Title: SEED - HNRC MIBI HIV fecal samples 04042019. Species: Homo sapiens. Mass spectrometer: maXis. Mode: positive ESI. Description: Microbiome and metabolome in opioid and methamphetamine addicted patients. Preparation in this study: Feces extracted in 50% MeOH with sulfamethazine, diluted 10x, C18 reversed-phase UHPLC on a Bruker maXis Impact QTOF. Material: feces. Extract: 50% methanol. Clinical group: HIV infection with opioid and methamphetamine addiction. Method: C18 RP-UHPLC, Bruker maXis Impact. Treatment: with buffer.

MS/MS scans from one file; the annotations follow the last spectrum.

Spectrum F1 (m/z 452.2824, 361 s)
83.087 <5%>
109.103 <5%>
121.101 <5%> (C9H13+)
127.110 <4%> (C8H15O+)
135.119 <4%>
155.011 <11%>
175.150 <6%>
176.153 <5%>
237.220 <5%> (C16H29O+)
280.267 <7%>
311.261 <100%> (C19H35O3+)
312.265 <22%>
313.267 <6%>
357.287 <6%>
365.325 <31%>
366.324 <5%>
383.333 <5%>
384.331 <4%>
415.285 <24%>
433.305 <6%>
449.287 <23%>
450.292 <8%>
Spectrum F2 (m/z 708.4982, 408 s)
87.046 <6%>
89.061 <39%>
121.066 <23%> (C8H9O+)
131.071 <8%> (C6H11O3+)
133.087 <100%>
135.083 <9%>
147.081 <19%> (C10H11O+)
149.097 <17%> (C10H13O+)
163.112 <11%> (C11H15O+)
165.092 <29%> (C10H13O2+)
175.099 <7%>
177.115 <46%>
178.119 <7%>
184.075 <80%> (C12H10NO+)
185.081 <7%>
191.109 <6%>
209.120 <17%>
221.141 <11%>
233.192 <38%>
234.196 <8%>
277.219 <93%>
278.224 <14%>
321.244 <15%>
579.346 <8%> (C32H52O7P+)
691.472 <29%> (C40H68O7P+ loss of NH3)
692.476 <14%>
693.476 <6%>
708.498 <50%> (C40H71NO7P+ precursor)
Spectrum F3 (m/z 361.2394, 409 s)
81.072 <4%>
93.070 <4%> (C7H9+)
95.087 <11%>
107.086 <11%> (C8H11+)
109.103 <12%>
121.103 <14%> (C9H13+)
123.119 <8%>
133.102 <8%>
135.118 <25%> (C10H15+)
136.121 <4%>
145.102 <7%> (C11H13+)
147.119 <9%>
149.134 <16%> (C11H17+)
151.114 <7%>
161.133 <5%> (C12H17+)
163.114 <5%>
163.148 <11%> (C12H19+)
173.133 <5%> (C13H17+)
175.149 <4%> (C13H19+)
177.127 <7%> (C12H17O+)
177.166 <6%>
181.122 <4%> (C11H17O2+)
189.168 <5%>
195.138 <6%> (C12H19O2+)
203.182 <5%>
249.111 <5%> (C14H17O4+)
359.298 <8%>
361.238 <100%> (C22H33O4+ precursor)
Spectrum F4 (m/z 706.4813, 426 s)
87.045 <100%> (C4H7O2+)
89.060 <8%>
121.066 <12%> (C8H9O+)
125.001 <4%> (C2H6O4P+)
131.071 <13%> (C6H11O3+)
133.087 <19%>
147.080 <14%> (C10H11O+)
149.097 <6%> (C10H13O+)
165.092 <20%> (C10H13O2+)
167.109 <5%>
175.099 <9%>
177.115 <12%>
184.074 <99%>
185.079 <8%>
209.119 <12%>
219.124 <21%>
233.192 <47%> (C16H25O+)
234.195 <7%>
259.209 <8%>
277.219 <74%>
278.222 <13%>
321.245 <10%>
345.240 <18%> (C22H33O3+)
689.447 <5%> (C40H66O7P+ loss of NH3)
706.482 <88%> (C40H69NO7P+ precursor)
Spectrum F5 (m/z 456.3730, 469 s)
89.061 <17%>
121.067 <43%>
122.070 <23%>
133.086 <21%>
147.083 <17%>
163.146 <20%>
165.092 <25%> (C10H13O2+)
166.097 <18%>
177.119 <18%>
209.118 <28%> (C12H17O3+)
271.156 <100%> (C14H23O5+)
272.161 <22%>
327.217 <19%> (C18H31O5+)
405.268 <16%>
Spectrum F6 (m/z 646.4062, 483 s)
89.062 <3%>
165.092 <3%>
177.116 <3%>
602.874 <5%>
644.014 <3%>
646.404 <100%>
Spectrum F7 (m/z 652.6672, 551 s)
95.085 <4%> (C7H11+)
109.099 <6%>
254.212 <35%> (C15H28NO2+)
255.220 <8%>
264.849 <6%>
266.286 <30%> (C18H36N+)
267.288 <11%>
284.298 <68%>
285.301 <9%>
302.308 <14%> (C18H40NO2+)
342.197 <6%>
368.391 <23%> (C24H50NO+)
369.393 <9%>
454.320 <17%>
455.333 <5%>
524.374 <5%>
616.647 <9%>
617.654 <4%>
619.429 <8%>
634.591 <7%>
634.655 <100%> (C42H84NO2+ loss of H2O)
635.663 <45%>
636.480 <7%>
636.662 <13%>
652.663 <9%> (C42H86NO3+ precursor)
Spectrum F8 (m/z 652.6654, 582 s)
109.098 <5%>
123.118 <6%> (C9H15+)
161.133 <9%> (C12H17+)
215.182 <6%>
254.283 <6%> (C17H36N+)
266.284 <26%> (C18H36N+)
267.288 <6%>
279.231 <6%> (C18H31O2+)
284.297 <64%> (C18H38NO+)
285.298 <22%>
302.306 <15%> (C18H40NO2+)
303.315 <5%>
309.255 <5%>
337.170 <5%>
355.265 <18%>
356.271 <5%>
357.284 <20%>
358.285 <5%>
368.392 <39%> (C24H50NO+)
369.393 <7%>
616.643 <9%> (C42H82NO+ loss of 2 H2O)
617.638 <6%>
634.652 <100%> (C42H84NO2+ loss of H2O)
635.656 <52%>
636.657 <9%>
649.480 <21%>
650.485 <15%>
652.659 <10%> (C42H86NO3+ precursor)

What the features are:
F1 (452.2824): Ion formula C21H43NO7P+; adduct and structure open. Class: Glycerophospholipids.
F2 (708.4982): [M+H]+ of PC O-32:6, C40H70NO7P (rule-based lipid annotation). Only the total of carbons and double bonds is known.
F3 (361.2394): Ion formula probably C22H33O4+. (p = 0.76)
F4 (706.4813): Level 3: PC O-32:7 | C40H68NO7P | [M+H]+. Sum composition; the individual chains are not resolved.
F5 (456.3730): C26H50NO5+; most likely C26H46O5 as [M+NH4]+. No structure assigned. Class: Benzene and substituted derivatives. (p = 0.95).
Possible structures for C26H46O5 [M+NH4]+ (probability): CC(C)(C)CC(C)(C)c1ccc(OCCOCCOCCOCCOC(C)(C)C)cc1 (in silico) 13% | none of these 87%
F6 (646.4062): No annotation.
F7 (652.6672): C42H86NO3+; most likely C42H85NO3 as [M+H]+. No structure assigned. Class: Sphingolipids.
F8 (652.6654): C42H86NO3+; most likely C42H85NO3 as [M+H]+. No structure assigned. Class: Sphingolipids.
